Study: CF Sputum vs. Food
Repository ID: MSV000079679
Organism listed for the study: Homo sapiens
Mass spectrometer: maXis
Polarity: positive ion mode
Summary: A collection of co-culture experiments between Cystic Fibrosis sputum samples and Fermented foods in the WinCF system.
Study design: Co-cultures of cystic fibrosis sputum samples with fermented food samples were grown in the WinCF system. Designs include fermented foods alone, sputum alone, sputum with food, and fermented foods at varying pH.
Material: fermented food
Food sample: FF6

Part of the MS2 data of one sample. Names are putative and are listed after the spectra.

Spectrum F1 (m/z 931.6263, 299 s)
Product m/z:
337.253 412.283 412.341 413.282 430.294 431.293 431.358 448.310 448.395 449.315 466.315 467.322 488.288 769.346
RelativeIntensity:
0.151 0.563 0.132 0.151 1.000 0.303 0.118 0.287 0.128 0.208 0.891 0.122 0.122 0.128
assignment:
[C24H33O+] - [C24H46NO4+] [C25H37N2O3+] - - - [C29H40N2O2+•] [C32H50N+] - - [C23H47O9+] - -
Spectrum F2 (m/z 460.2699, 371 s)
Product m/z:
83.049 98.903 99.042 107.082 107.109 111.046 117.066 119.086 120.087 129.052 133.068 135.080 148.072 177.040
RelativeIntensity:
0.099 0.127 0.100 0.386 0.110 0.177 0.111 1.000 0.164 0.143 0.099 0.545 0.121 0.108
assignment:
[C5H7O+] - - - - - - [C9H11+] - - - [C9H11O+] - [C6H9O6+]
Spectrum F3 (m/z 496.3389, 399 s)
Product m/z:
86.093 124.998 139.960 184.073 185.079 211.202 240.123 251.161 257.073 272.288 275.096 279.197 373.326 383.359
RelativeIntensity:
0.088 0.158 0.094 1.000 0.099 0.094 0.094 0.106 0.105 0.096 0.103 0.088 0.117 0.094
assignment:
- - - - - - [C12H18NO4+] - - - - - - -
Spectrum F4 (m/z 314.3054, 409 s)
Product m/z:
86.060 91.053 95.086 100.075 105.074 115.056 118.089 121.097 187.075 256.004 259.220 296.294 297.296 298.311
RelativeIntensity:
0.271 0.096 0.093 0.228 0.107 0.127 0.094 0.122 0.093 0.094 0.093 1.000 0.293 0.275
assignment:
[C4H8NO+] - [C7H11+] - - - - - - - - [C19H38NO+ (loss of H2O)] - -
Spectrum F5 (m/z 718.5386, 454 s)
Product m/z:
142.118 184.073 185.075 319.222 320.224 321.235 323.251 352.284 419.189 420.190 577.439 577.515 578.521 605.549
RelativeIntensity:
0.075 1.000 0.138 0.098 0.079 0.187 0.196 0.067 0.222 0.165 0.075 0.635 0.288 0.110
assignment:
- - - - [C19H30NO3+] - - [C21H38NO3+] - [C19H33O8P+•] - - - -

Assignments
F1 (931.6263): Ion formula C52H87N2O12+; adduct and structure open.
F2 (460.2699): Ion formula C26H38NO6+; adduct and structure open.
F3 (496.3389): Ion formula C24H51NO7P+; adduct and structure open. Confidence 0.98.
F4 (314.3054): Ion formula C19H40NO2+; adduct and structure open. Confidence 0.99.
F5 (718.5386): Ion formula C39H77NO8P+; adduct and structure open. Confidence 0.99.
